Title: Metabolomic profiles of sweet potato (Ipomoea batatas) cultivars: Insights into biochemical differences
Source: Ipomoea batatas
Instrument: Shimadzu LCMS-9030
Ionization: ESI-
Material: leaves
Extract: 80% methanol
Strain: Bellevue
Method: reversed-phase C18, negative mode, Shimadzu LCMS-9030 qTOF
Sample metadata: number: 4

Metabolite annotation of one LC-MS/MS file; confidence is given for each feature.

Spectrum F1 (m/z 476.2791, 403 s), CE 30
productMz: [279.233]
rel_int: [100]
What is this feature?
lysophosphatidylethanolamine; LPE 18:2; C23H44NO7P; [M-H]-.

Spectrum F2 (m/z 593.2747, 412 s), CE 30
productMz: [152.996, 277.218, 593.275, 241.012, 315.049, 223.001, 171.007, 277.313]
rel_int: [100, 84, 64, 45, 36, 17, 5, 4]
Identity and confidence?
Fragment formulas: 277.218 C18H29O2-, 152.996 C3H6O5P-. Fragments are those of a lysophosphatidylinositol. Mass fits LPI 18:3, C27H47O12P, as [M-H]-. Double-bond position and branching are not determined.

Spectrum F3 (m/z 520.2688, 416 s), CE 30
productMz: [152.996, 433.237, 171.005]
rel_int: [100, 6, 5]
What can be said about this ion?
Main product ions: 171.005 C3H8O6P-, 152.996 C3H6O5P-. Composition C24H43NO9P-; not identified further. Likely class: Glycerophospholipids. (p = 1.00)

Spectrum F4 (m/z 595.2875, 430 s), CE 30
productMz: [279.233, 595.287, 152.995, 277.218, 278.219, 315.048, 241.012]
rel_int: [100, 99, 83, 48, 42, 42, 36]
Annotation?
Assigned ions: 315.048 C9H16O10P-, 279.233 C18H31O2-, 241.012 C6H10O8P-, 152.995 C3H6O5P-. lysophosphatidylinositol; LPI 18:2; C27H49O12P; [M-H]-.

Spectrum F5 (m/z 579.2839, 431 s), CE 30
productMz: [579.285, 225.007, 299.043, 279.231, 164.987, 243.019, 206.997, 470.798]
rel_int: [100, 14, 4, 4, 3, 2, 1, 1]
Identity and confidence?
Fragment formulas: 299.043 C9H15O9S-, 225.007 C6H9O7S-, 164.987 C4H5O5S-. Composition C27H47O11S-; not identified further. (p = 0.99)

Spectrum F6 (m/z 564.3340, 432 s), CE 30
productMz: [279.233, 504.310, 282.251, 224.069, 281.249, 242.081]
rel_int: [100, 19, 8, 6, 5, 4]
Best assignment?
Fragments are those of a lysophosphatidylcholine. Mass fits LPC 18:2, C26H50NO7P, as [M+HCOO]-. The chain is known only by its carbons and double bonds.

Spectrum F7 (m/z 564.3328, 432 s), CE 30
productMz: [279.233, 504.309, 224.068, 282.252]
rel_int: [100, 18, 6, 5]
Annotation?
Peaks explained: 504.309 C25H47NO7P-, 279.233 C18H31O2-, 224.068 C7H15NO5P-. Lipid: LPC 18:2 (C26H50NO7P, [M+HCOO]-).

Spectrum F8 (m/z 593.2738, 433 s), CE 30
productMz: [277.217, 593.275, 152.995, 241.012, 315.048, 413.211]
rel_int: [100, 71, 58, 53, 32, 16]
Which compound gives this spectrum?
Main product ions: 315.048 C9H16O10P-, 277.217 C18H29O2-, 241.012 C6H10O8P-, 152.995 C3H6O5P-. [M-H]- of LPI 18:3, C27H47O12P (rule-based lipid annotation).

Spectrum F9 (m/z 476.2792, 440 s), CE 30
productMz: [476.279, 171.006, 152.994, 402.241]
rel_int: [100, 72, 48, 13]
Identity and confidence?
Assigned ions: 402.241 C20H37NO5P-, 171.006 C3H8O6P-. Composition C23H43NO7P-; not identified further. Likely class: Glycerophospholipids. (p = 0.99)

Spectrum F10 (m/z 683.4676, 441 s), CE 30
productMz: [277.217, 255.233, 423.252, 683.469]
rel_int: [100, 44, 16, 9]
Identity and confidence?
Peaks explained: 423.252 C20H40O7P-, 277.217 C18H29O2-, 255.233 C16H31O2-. Ion C38H68O8P-, likely [M-H]- of C38H69O8P; structure open. Likely class: Glycerophospholipids. (p = 0.98).
Ranked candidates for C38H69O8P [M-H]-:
CCCCCC=CCC=CCC=CCCCCC(=O)OC(COC(=O)CCCCCCCCCCCCCCC)COP(=O)(O)OC (in silico) (10%)
CCC=CCC=CCC=CCCCCCCCC(=O)OCC(COP(=O)(O)OC)OC(=O)CCCCCCCCCCCCCCC (in silico) (7%)
something else (83%)

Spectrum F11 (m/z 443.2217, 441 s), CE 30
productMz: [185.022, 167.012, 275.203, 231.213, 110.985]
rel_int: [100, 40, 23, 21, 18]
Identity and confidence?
Main product ions: 275.203 C18H27O2-, 231.213 C17H27-, 185.022 C4H10O6P-, 167.012 C4H8O5P-, 110.985 CH4O4P-. Composition C22H36O7P-; not identified further. Likely class: Glycerophospholipids. (p = 0.97)

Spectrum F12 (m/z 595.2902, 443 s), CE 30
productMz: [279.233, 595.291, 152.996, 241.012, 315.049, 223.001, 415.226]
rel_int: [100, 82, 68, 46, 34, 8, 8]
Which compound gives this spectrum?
Fragment formulas: 279.233 C18H31O2-, 241.012 C6H10O8P-, 223.001 C6H8O7P-, 152.996 C3H6O5P-. lysophosphatidylinositol; LPI 18:2; C27H49O12P; [M-H]-. The chain is known only by its carbons and double bonds.

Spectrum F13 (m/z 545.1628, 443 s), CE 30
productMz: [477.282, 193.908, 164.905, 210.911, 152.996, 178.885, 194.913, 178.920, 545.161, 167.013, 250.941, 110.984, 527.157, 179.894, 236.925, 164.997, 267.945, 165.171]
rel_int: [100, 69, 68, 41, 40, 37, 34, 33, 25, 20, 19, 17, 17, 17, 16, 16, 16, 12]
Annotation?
Unknown.

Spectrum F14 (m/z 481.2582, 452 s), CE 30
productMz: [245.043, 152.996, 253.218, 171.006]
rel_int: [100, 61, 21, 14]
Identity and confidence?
Fragment formulas: 253.218 C16H29O2-, 245.043 C6H14O8P-, 152.996 C3H6O5P-. Fragments are those of a lysophosphatidylglycerol. Mass fits LPG 16:1, C22H43O9P, as [M-H]-.

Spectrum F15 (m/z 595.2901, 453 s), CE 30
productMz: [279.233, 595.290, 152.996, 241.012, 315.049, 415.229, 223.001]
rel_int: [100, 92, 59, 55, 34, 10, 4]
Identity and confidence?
Peaks explained: 315.049 C9H16O10P-, 279.233 C18H31O2-, 241.012 C6H10O8P-, 152.996 C3H6O5P-. Fragments are those of a lysophosphatidylinositol. Mass fits LPI 18:2, C27H49O12P, as [M-H]-. The chain is known only by its carbons and double bonds.

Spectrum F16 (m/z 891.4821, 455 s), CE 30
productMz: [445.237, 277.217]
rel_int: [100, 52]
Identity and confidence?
Composition C44H77O14P2-; not identified further. Likely class: Glycerophospholipids. This ion alone may not settle the call. (p = 0.96)

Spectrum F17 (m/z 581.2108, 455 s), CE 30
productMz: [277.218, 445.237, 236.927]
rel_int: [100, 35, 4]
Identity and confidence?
Unassigned.

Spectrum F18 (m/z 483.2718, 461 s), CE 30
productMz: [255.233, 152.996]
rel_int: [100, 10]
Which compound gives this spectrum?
Fragments: 255.233 C16H31O2-, 152.996 C3H6O5P-. Lipid: LPG 16:0 (C22H45O9P, [M-H]-).

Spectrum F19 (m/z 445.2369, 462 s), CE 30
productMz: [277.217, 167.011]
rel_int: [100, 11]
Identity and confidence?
Fragments: 277.217 C18H29O2-, 167.011 C4H8O5P-. Composition C22H38O7P-; not identified further. Likely class: Glycerophospholipids. (p = 0.98)

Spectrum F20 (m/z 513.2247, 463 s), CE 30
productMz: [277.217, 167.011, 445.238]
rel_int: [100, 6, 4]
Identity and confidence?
Ion C23H39NaO9P-, likely [M-H+HCOONa]- of C22H39O7P; structure open. Likely class: Glycerophospholipids. This ion alone may not settle the call. (p = 0.91)
